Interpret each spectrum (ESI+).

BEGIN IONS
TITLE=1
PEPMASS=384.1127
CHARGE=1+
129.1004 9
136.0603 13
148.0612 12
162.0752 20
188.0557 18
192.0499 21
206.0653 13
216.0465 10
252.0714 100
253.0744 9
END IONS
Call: Formula C14H17N5O8, ion [M+H]+. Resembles S-N6-succinyladenosine (O=C(O)CC(Nc1ncnc2c1ncn2C1OC(CO)C(O)C1O)C(=O)O) but not peak for peak; possibly an isomer. Elutes at 0.7 min.

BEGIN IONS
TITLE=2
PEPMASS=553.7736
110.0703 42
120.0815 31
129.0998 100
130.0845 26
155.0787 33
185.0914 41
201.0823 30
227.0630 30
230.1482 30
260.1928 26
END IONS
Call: Not annotated. Elutes at 3.3 min.

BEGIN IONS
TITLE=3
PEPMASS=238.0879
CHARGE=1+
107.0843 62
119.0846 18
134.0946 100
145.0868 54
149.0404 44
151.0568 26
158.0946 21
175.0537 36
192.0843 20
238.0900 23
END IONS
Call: Ion C12H16NO2S+, likely [M+H]+ of C12H15NO2S; structure open. Likely class: Carboxylic acids and derivatives. Elutes at 4.1 min.
Candidates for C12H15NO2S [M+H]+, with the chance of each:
- 2-(3,4-dimethylphenyl)-1,3-thiazolidine-4-carboxylic acid, Cc1ccc(C2NC(C(=O)O)CS2)cc1C: 16%
- 2-(3,5-dimethylphenyl)-1,3-thiazolidine-4-carboxylic acid, Cc1cc(C)cc(C2NC(C(=O)O)CS2)c1: 16%
- other: 68%

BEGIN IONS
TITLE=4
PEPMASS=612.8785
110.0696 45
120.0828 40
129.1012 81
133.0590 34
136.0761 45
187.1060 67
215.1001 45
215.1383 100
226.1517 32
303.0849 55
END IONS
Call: Not annotated. Elutes at 4.4 min.

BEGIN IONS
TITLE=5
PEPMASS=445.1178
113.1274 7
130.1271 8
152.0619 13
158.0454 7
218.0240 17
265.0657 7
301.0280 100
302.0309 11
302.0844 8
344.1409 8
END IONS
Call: No confident match or formula. Elutes at 5.7 min.

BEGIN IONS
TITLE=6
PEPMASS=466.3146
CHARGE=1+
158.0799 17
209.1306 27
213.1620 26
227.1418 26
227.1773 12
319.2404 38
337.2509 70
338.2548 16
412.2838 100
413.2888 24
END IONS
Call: Neutral formula C26H43NO6 ([M+H]+); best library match glycocholic acid, SMILES C(C)(CCC(=O)NCC(=O)O)C1CCC2C3C(O)CC4CC(O)CCC4(C)C3CC(O)C12C. Stereochemistry is not determined. Class: Lipids and lipid-like molecules / Steroids and steroid derivatives. Elutes at 6.2 min.

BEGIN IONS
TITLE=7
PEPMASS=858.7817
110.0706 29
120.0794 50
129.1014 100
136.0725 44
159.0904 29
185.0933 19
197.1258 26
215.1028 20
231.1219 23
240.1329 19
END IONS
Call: Not annotated. Elutes at 6.4 min.

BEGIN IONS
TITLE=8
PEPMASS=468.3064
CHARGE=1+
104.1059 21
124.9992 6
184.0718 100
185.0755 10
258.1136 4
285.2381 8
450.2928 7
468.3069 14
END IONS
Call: [M+H]+ of LPC 14:0, C22H46NO7P (rule-based lipid annotation). The spectrum gives chain length, not branching or attachment site. Elutes at 7.9 min.

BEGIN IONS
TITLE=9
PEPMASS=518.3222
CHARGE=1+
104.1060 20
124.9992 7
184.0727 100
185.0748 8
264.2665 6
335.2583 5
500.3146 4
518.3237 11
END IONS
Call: Lipid: LPC 18:3 (C26H48NO7P, [M+H]+). The chain is known only by its carbons and double bonds. Elutes at 8.1 min.

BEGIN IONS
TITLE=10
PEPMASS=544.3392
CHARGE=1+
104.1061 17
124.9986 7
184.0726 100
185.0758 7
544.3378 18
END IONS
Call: LPC 20:4, C28H50NO7P, [M+H]+; lysophosphatidylcholine by its class-specific fragments. The chain is known only by its carbons and double bonds. Elutes at 8.6 min.

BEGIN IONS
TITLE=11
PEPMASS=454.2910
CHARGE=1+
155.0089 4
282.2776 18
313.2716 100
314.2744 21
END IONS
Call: LPE 16:0, C21H44NO7P, [M+H]+; lysophosphatidylethanolamine by its class-specific fragments. Elutes at 8.6 min.

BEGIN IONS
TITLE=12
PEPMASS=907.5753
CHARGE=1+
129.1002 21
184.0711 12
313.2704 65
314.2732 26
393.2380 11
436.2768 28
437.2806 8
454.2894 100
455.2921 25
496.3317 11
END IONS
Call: The ion is C42H89N2O14P2+. Likely class: Glycerophospholipids. Elutes at 8.6 min.

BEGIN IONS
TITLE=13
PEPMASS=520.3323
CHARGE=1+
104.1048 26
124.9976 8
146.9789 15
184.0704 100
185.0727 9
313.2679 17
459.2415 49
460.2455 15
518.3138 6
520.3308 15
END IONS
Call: Ion C26H51NO7P+, likely [M+H]+ of C26H50NO7P; structure open. Likely class: Glycerophospholipids. Elutes at 8.7 min.

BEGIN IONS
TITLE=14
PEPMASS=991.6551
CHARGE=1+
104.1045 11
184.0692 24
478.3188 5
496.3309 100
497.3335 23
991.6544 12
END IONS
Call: The ion is C48H101N2O14P2+. Likely class: Glycerophospholipids. Elutes at 8.7 min.

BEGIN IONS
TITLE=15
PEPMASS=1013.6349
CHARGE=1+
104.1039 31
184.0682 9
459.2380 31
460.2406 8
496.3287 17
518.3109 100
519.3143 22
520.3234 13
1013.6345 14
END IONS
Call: [2M+Na]+ of C27H45NO7. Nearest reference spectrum Ser-CA, CC(CCC(=O)NC(CO)C(=O)O)C1CCC2C3C(O)CC4CC(O)CCC4(C)C3CC(O)C12C; the fit is partial, so an isomer is as likely. Could also be Ser-aMCA (CC(CCC(=O)NC(CO)C(=O)O)C1CCC2C3C(O)C(O)C4CC(O)CCC4(C)C3CCC12C). (Steroids and steroid derivatives). Elutes at 8.7 min.

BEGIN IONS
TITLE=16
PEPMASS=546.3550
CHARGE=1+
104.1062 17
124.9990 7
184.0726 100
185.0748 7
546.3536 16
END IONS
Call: LPC 20:3, C28H52NO7P, [M+H]+; lysophosphatidylcholine by its class-specific fragments. Elutes at 8.8 min.

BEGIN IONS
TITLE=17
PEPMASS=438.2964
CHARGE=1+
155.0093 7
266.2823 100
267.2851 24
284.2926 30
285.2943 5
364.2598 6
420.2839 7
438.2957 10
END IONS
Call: [M+H]+ of C21H44NO6P. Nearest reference: LPE O-16:1; the fit is partial. Elutes at 8.8 min.

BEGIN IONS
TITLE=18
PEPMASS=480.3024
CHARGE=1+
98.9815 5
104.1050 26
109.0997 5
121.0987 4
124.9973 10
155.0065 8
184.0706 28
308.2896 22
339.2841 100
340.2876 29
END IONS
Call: The ion is C23H47NO7P+. Likely class: Glycerophospholipids. Elutes at 8.9 min.

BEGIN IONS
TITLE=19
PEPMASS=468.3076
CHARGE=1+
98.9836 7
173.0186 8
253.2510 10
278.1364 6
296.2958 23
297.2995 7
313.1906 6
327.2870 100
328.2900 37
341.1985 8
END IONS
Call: Lipid: LPE 17:0 (C22H46NO7P, [M+H]+). The spectrum gives chain length, not branching or attachment site. Elutes at 9.0 min.

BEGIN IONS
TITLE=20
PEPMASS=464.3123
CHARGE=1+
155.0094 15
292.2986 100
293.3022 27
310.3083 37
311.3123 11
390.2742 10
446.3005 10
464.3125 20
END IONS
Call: C23H46NO6P, [M+H]+: LPE O-18:2 or an isomer (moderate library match). Compound class: ether lysophosphatidylethanolamine. Elutes at 9.1 min.

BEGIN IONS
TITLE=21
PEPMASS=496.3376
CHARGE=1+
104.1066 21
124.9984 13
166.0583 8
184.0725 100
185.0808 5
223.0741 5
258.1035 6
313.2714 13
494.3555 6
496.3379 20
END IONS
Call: LPC 16:0, C24H50NO7P, [M+H]+; lysophosphatidylcholine by its class-specific fragments. Elutes at 9.2 min.

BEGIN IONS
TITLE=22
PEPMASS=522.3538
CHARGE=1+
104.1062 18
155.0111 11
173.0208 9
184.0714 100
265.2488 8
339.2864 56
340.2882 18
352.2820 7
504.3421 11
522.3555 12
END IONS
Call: [M+H]+ of LPC 18:1, C26H52NO7P (rule-based lipid annotation). The chain is known only by its carbons and double bonds. Elutes at 9.2 min.

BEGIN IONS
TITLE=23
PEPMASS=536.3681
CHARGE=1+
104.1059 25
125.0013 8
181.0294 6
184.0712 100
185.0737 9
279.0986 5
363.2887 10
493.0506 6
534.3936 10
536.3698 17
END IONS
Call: LPC 19:1, C27H54NO7P, [M+H]+; lysophosphatidylcholine by its class-specific fragments. The chain is known only by its carbons and double bonds. Elutes at 9.3 min.

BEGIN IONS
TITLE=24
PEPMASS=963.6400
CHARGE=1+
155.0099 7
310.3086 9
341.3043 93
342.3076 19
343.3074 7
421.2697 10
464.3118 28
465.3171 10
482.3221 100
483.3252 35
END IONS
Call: The ion is C46H97N2O14P2+. Likely class: Glycerophospholipids. Elutes at 9.4 min.

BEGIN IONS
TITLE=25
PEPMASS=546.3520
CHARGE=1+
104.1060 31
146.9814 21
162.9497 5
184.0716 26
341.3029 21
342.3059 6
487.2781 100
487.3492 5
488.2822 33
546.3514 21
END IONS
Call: Tentative: LPC 18:0 (C26H54NO7P, [M+Na]+). The spectrum gives chain length, not branching or attachment site. Compound class: lysophosphatidylcholine. Elutes at 9.4 min.

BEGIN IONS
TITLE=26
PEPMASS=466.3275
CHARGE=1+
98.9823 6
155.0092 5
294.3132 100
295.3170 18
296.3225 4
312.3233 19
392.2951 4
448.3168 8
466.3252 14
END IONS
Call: Ion C23H49NO6P+, likely [M+H]+ of C23H48NO6P; structure open. Likely class: Glycerophospholipids. Elutes at 9.6 min.
Candidates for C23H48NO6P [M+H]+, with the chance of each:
- CCCCCCCCC=CCCCCCCCCNCCOP(=O)(O)OCC(O)CO (in silico): 9%
- other: 91%

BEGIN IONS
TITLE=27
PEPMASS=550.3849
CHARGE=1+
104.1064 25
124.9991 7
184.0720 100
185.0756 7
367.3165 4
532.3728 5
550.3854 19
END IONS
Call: [M+H]+ of LPC 20:1, C28H56NO7P (rule-based lipid annotation). Double-bond position and branching are not determined. Elutes at 9.6 min.

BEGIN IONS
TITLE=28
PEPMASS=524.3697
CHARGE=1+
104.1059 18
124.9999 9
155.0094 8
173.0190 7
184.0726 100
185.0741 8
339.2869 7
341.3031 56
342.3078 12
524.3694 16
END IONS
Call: [M+H]+ of LPC 18:0, C26H54NO7P (rule-based lipid annotation). The spectrum gives chain length, not branching or attachment site. Elutes at 9.6 min.

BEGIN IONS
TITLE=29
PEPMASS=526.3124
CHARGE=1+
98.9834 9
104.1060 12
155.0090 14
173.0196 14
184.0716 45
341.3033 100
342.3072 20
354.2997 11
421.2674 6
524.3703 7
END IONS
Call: [M+H]+ of LPS 18:0, C24H48NO9P. Elutes at 9.7 min.

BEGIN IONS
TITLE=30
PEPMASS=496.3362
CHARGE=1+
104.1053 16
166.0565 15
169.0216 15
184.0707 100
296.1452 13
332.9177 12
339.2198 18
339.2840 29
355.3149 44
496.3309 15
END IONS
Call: Best ion formula, uncertain: C24H51NO7P+. Elutes at 9.7 min.

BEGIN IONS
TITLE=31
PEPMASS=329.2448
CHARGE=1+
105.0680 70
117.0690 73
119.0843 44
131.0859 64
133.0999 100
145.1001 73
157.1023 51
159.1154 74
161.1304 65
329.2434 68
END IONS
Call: Tentative: FA 22:6 (C22H32O2, [M+H]+). Elutes at 10.9 min.

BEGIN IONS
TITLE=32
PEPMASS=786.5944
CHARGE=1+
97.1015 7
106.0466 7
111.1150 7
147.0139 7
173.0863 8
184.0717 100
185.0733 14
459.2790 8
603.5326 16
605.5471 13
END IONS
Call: Lipid: PC 36:2 (C44H84NO8P, [M+H]+). Elutes at 12.3 min.

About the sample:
Source: Homo sapiens
Acquired on: maXis
Sample: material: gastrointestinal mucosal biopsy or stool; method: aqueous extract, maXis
Project: Human dataset
Repository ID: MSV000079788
